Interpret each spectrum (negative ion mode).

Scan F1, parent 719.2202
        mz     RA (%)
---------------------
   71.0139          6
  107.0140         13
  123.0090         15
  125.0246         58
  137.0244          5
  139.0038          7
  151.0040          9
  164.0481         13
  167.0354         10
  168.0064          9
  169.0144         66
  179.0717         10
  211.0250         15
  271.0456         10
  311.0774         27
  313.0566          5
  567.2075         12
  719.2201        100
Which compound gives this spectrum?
Likely formula C34H40O17 ([M-H]-, ion C34H39O17-). Energy setting: 27.5.
Assigned peaks: 71.0139 C3H3O2- | 125.0246 C6H5O3- | 137.0244 C7H5O3- | 164.0481 C9H8O3-• | 167.0354 C8H7O4- | 168.0064 C7H4O5-• | 169.0144 C7H5O5- | 179.0717 C10H11O3- | 211.0250 C9H7O6- | 271.0456 C11H11O8- | 311.0774 C14H15O8- | 313.0566 C13H13O9- | 567.2075 C27H35O13- | 719.2201 C34H39O17- (precursor)

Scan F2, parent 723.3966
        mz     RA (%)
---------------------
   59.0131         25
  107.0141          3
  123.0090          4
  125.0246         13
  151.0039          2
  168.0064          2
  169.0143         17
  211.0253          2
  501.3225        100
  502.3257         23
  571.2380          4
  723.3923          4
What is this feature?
Likely formula C36H56O11 ([M+CH3COO]-, ion C38H59O13-). Energy setting: 27.5.
Assigned peaks: 59.0131 C2H3O2- | 125.0246 C6H5O3- | 169.0143 C7H5O5- | 501.3225 C30H45O6- | 723.3923 C38H59O13- (precursor)

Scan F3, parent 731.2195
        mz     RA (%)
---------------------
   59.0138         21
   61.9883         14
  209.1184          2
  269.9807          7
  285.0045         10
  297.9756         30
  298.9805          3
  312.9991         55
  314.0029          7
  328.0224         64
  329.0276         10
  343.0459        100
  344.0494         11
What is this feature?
Not annotated. Energy setting: 27.5.

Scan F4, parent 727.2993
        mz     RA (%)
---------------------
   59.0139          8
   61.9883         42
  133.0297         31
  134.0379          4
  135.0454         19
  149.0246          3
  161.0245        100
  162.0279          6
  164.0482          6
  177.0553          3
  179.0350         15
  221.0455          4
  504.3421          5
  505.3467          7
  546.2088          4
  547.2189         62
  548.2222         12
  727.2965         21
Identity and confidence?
No confident match or formula. Energy setting: 27.5.

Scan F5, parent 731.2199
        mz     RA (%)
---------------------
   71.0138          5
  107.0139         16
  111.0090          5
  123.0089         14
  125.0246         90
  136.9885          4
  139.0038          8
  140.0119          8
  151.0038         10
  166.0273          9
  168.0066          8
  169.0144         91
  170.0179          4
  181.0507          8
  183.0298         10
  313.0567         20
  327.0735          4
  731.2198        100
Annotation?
Likely formula C35H40O17 ([M-H]-, ion C35H39O17-). Energy setting: 27.5.
Candidates for C35H40O17 [M-H]-, with the chance of each: COc1cc(C2OCC3C(c4cc(OC)c(OC5OC(COC(=O)c6cc(O)c(O)c(O)c6)C(O)C(O)C5O)c(OC)c4)OCC23)cc(OC)c1O (in silico), p=0.16 | not listed, p=0.84
Assigned peaks: 71.0138 C3H3O2- | 111.0090 C5H3O3- | 125.0246 C6H5O3- | 169.0144 C7H5O5- | 181.0507 C9H9O4- | 183.0298 C8H7O5- | 313.0567 C13H13O9- | 327.0735 C14H15O9- | 731.2198 C35H39O17- (precursor)

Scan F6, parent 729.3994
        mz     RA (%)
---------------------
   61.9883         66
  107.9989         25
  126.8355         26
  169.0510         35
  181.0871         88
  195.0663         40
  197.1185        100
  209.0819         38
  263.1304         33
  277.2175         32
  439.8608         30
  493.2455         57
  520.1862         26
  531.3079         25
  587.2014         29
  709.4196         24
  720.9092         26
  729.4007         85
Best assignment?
Not annotated. Energy setting: 27.5.

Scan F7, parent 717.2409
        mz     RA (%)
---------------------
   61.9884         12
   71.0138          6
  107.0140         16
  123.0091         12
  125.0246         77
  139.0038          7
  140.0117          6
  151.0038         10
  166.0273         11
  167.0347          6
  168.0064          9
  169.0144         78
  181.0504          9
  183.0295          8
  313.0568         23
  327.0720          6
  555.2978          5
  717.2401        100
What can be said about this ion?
Composition C35H41O16-; not identified further. Energy setting: 27.5.
Assigned peaks: 71.0138 C3H3O2- | 125.0246 C6H5O3- | 166.0273 C8H6O4-• | 167.0347 C8H7O4- | 168.0064 C7H4O5-• | 169.0144 C7H5O5- | 181.0504 C9H9O4- | 183.0295 C8H7O5- | 313.0568 C13H13O9- | 327.0720 C14H15O9- | 717.2401 C35H41O16- (precursor)

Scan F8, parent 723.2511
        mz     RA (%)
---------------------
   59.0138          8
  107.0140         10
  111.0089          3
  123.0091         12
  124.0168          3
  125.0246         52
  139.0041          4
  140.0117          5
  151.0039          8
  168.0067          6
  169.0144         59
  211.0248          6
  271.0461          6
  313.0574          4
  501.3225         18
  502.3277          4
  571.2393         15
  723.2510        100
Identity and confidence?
Likely formula C34H44O17 ([M-H]-, ion C34H43O17-). Energy setting: 27.5.
Assigned peaks: 59.0138 C2H3O2- | 111.0089 C5H3O3- | 125.0246 C6H5O3- | 168.0067 C7H4O5-• | 169.0144 C7H5O5- | 211.0248 C9H7O6- | 271.0461 C11H11O8- | 313.0574 C13H13O9- | 571.2393 C27H39O13- | 723.2510 C34H43O17- (precursor)

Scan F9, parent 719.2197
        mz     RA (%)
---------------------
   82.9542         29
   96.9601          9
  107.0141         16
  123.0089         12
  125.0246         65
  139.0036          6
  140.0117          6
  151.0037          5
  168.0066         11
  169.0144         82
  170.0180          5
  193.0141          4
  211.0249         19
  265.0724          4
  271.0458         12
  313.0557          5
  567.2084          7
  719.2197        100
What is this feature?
Likely formula C34H40O17 ([M-H]-, ion C34H39O17-). Energy setting: 27.5.
Assigned peaks: 125.0246 C6H5O3- | 168.0066 C7H4O5-• | 169.0144 C7H5O5- | 193.0141 C9H5O5- | 211.0249 C9H7O6- | 265.0724 C13H13O6- | 271.0458 C11H11O8- | 567.2084 C27H35O13- | 719.2197 C34H39O17- (precursor)

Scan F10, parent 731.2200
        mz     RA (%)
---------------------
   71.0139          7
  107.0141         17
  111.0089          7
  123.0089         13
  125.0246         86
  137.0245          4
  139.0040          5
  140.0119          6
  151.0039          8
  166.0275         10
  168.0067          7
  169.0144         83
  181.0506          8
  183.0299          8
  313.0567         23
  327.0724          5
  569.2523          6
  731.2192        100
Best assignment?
Likely formula C35H40O17 ([M-H]-, ion C35H39O17-). Class: Lignan glycosides. Energy setting: 27.5.
Candidates for C35H40O17 [M-H]-, with the chance of each: COc1cc(C2OCC3C(c4cc(OC)c(OC5OC(COC(=O)c6cc(O)c(O)c(O)c6)C(O)C(O)C5O)c(OC)c4)OCC23)cc(OC)c1O (in silico), p=0.16 | not listed, p=0.84
Assigned peaks: 71.0139 C3H3O2- | 111.0089 C5H3O3- | 125.0246 C6H5O3- | 137.0245 C7H5O3- | 166.0275 C8H6O4-• | 169.0144 C7H5O5- | 181.0506 C9H9O4- | 183.0299 C8H7O5- | 313.0567 C13H13O9- | 327.0724 C14H15O9- | 731.2192 C35H39O17- (precursor)

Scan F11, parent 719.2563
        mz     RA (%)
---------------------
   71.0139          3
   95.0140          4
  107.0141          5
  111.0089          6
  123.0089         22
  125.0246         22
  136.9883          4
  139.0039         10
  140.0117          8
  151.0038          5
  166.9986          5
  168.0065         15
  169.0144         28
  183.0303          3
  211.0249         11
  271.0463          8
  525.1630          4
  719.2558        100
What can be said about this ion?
Likely formula C35H44O16 ([M-H]-, ion C35H43O16-). Energy setting: 27.5.
Assigned peaks: 71.0139 C3H3O2- | 95.0140 C5H3O2- | 111.0089 C5H3O3- | 125.0246 C6H5O3- | 140.0117 C6H4O4-• | 168.0065 C7H4O5-• | 169.0144 C7H5O5- | 183.0303 C8H7O5- | 211.0249 C9H7O6- | 271.0463 C11H11O8- | 525.1630 C24H29O13- | 719.2558 C35H43O16- (precursor)

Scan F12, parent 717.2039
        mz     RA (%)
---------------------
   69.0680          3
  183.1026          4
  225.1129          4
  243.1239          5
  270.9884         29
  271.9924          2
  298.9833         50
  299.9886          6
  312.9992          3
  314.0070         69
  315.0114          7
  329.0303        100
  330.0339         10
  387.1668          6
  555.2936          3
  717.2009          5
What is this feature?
No confident match or formula. Energy setting: 27.5.

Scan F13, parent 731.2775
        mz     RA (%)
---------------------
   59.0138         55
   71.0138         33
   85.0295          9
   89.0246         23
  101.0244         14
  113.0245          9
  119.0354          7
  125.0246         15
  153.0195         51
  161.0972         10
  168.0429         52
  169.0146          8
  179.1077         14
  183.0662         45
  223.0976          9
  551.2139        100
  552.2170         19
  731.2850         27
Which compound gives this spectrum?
Best ion formula, uncertain: C33H47O18-. Energy setting: 27.5.
Assigned peaks: 59.0138 C2H3O2- | 71.0138 C3H3O2- | 85.0295 C4H5O2- | 89.0246 C3H5O3- | 101.0244 C4H5O3- | 113.0245 C5H5O3- | 119.0354 C4H7O4- | 125.0246 C6H5O3- | 153.0195 C7H5O4- | 161.0972 C11H13O- | 168.0429 C8H8O4-• | 169.0146 C7H5O5- | 179.1077 C11H15O2- | 183.0662 C9H11O4- | 223.0976 C12H15O4- | 551.2139 C27H35O12- | 731.2850 C33H47O18- (precursor)

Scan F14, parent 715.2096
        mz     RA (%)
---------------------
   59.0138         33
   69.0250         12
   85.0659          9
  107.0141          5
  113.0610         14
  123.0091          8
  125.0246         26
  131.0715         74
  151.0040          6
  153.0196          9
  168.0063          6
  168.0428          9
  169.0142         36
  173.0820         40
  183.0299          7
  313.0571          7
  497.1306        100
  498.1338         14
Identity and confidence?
Best ion formula, uncertain: C31H39O19-. Energy setting: 27.5.
Assigned peaks: 59.0138 C2H3O2- | 85.0659 C5H9O- | 113.0610 C6H9O2- | 125.0246 C6H5O3- | 131.0715 C6H11O3- | 153.0196 C7H5O4- | 169.0142 C7H5O5- | 173.0820 C8H13O4- | 183.0299 C8H7O5- | 313.0571 C13H13O9- | 497.1306 C22H25O13-

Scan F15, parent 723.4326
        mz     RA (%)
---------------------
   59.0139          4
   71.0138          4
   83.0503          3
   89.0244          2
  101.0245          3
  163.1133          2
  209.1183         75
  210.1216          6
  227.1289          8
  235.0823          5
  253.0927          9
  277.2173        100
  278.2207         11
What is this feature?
Not annotated. Energy setting: 27.5.

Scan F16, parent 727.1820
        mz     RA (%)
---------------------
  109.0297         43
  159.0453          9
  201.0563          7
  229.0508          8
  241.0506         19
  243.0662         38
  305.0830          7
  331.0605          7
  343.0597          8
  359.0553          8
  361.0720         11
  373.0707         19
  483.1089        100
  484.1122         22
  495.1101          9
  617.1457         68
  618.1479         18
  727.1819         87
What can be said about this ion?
Composition C42H31O12-; not identified further. Class: 2-arylbenzofuran flavonoids. Energy setting: 27.5.
Assigned peaks: 109.0297 C6H5O2- | 159.0453 C10H7O2- | 201.0563 C12H9O3- | 229.0508 C13H9O4- | 241.0506 C14H9O4- | 243.0662 C14H11O4- | 305.0830 C19H13O4- | 331.0605 C20H11O5- | 359.0553 C21H11O6- | 361.0720 C21H13O6- | 483.1089 C28H19O8- | 495.1101 C29H19O8- | 617.1457 C36H25O10- | 727.1819 C42H31O12- (precursor)

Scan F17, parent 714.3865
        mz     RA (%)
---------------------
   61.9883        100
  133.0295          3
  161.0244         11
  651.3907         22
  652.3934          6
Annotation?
No confident match or formula. Energy setting: 27.5.

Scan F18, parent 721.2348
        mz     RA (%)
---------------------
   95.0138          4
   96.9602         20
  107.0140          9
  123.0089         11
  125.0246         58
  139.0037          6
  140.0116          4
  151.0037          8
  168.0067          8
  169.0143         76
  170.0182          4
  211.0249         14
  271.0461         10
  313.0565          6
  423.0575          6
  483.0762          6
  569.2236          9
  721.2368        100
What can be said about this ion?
Likely formula C34H42O17 ([M-H]-, ion C34H41O17-). Energy setting: 27.5.
Assigned peaks: 95.0138 C5H3O2- | 125.0246 C6H5O3- | 168.0067 C7H4O5-• | 169.0143 C7H5O5- | 211.0249 C9H7O6- | 271.0461 C11H11O8- | 313.0565 C13H13O9- | 423.0575 C18H15O12- | 569.2236 C27H37O13- | 721.2368 C34H41O17- (precursor)

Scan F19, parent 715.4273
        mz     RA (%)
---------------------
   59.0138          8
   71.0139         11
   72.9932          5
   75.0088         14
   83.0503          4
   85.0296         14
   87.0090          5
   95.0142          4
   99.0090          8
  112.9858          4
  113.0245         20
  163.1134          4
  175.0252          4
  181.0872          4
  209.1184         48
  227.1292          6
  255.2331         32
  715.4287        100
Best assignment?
Composition C37H63O13-; not identified further. Energy setting: 27.5.
Assigned peaks: 59.0138 C2H3O2- | 71.0139 C3H3O2- | 72.9932 C2HO3- | 75.0088 C2H3O3- | 83.0503 C5H7O- | 85.0296 C4H5O2- | 87.0090 C3H3O3- | 95.0142 C5H3O2- | 99.0090 C4H3O3- | 113.0245 C5H5O3- | 163.1134 C11H15O- | 175.0252 C6H7O6- | 181.0872 C10H13O3- | 209.1184 C12H17O3- | 227.1292 C12H19O4- | 255.2331 C16H31O2- | 715.4287 C37H63O13- (precursor)

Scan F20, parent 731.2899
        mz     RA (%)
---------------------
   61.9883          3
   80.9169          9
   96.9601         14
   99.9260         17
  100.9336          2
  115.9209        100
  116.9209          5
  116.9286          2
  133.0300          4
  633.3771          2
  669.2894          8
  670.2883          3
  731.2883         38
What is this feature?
Unknown. Energy setting: 27.5.

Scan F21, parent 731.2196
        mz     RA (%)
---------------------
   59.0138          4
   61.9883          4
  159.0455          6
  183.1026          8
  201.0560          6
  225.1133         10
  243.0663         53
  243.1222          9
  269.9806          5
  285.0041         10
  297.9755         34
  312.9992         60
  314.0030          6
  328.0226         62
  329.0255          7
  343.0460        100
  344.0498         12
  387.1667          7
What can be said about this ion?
Unknown. Energy setting: 27.5.

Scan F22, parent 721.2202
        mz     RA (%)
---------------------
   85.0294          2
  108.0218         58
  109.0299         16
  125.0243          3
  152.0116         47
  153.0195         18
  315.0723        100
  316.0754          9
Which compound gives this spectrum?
Ion C30H41O20-; neutral C30H42O20, RDBE 10; structure open. Energy setting: 27.5.
Assigned peaks: 108.0218 C6H4O2-• | 109.0299 C6H5O2- | 152.0116 C7H4O4-• | 153.0195 C7H5O4- | 315.0723 C13H15O9-

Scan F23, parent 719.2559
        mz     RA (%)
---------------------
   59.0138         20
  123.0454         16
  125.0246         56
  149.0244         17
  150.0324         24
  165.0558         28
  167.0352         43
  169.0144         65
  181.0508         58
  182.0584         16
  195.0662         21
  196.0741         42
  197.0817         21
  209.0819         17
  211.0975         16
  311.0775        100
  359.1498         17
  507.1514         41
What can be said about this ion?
Likely formula C35H44O16 ([M-H]-, ion C35H43O16-). Energy setting: 27.5.
Assigned peaks: 59.0138 C2H3O2- | 123.0454 C7H7O2- | 125.0246 C6H5O3- | 149.0244 C8H5O3- | 150.0324 C8H6O3-• | 165.0558 C9H9O3- | 167.0352 C8H7O4- | 169.0144 C7H5O5- | 181.0508 C9H9O4- | 182.0584 C9H10O4-• | 195.0662 C10H11O4- | 196.0741 C10H12O4-• | 197.0817 C10H13O4- | 209.0819 C11H13O4- | 211.0975 C11H15O4- | 311.0775 C14H15O8- | 359.1498 C20H23O6- | 507.1514 C24H27O12-

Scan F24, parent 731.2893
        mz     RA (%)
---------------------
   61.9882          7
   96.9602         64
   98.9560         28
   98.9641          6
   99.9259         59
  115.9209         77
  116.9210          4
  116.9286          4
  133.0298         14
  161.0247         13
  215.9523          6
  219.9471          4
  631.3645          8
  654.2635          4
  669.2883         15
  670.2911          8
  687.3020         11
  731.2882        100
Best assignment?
Not annotated. Energy setting: 27.5.

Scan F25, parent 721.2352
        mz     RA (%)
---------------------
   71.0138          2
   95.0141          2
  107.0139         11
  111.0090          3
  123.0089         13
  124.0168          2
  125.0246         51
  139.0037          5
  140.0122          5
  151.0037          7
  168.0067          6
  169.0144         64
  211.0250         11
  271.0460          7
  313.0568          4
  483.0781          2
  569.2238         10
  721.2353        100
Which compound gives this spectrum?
Likely formula C34H42O17 ([M-H]-, ion C34H41O17-). Energy setting: 27.5.
Assigned peaks: 111.0090 C5H3O3- | 125.0246 C6H5O3- | 169.0144 C7H5O5- | 211.0250 C9H7O6- | 271.0460 C11H11O8- | 313.0568 C13H13O9- | 569.2238 C27H37O13- | 721.2353 C34H41O17- (precursor)

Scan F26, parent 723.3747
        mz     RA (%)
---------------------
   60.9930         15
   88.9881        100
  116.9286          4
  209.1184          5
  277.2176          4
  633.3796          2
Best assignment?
Unknown. Energy setting: 27.5.

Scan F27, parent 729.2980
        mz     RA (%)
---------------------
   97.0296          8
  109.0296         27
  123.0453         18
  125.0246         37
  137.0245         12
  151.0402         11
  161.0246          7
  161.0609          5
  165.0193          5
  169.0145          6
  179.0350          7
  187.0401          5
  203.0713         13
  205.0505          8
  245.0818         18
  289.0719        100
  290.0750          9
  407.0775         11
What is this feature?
Formula only (level 4): C34H50O17, [M-H]-. Energy setting: 27.5.
Assigned peaks: 97.0296 C5H5O2- | 109.0296 C6H5O2- | 123.0453 C7H7O2- | 125.0246 C6H5O3- | 137.0245 C7H5O3- | 151.0402 C8H7O3- | 161.0246 C9H5O3- | 161.0609 C10H9O2- | 165.0193 C8H5O4- | 169.0145 C7H5O5- | 179.0350 C9H7O4- | 187.0401 C11H7O3- | 203.0713 C12H11O3- | 205.0505 C11H9O4- | 245.0818 C14H13O4- | 289.0719 C15H13O6-

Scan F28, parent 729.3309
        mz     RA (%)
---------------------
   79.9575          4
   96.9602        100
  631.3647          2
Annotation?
Unknown. Energy setting: 27.5.

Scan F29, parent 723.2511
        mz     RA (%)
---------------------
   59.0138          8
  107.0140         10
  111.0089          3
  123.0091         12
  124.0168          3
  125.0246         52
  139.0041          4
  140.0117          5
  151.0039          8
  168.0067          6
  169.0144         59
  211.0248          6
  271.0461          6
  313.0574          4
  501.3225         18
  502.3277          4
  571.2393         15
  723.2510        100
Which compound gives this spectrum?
Likely formula C34H44O17 ([M-H]-, ion C34H43O17-). Energy setting: 27.5.
Assigned peaks: 59.0138 C2H3O2- | 111.0089 C5H3O3- | 125.0246 C6H5O3- | 168.0067 C7H4O5-• | 169.0144 C7H5O5- | 211.0248 C9H7O6- | 271.0461 C11H11O8- | 313.0574 C13H13O9- | 571.2393 C27H39O13- | 723.2510 C34H43O17- (precursor)

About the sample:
Species named by the depositors: Callistemon rigidus
Instrument: Q Exactive
Title: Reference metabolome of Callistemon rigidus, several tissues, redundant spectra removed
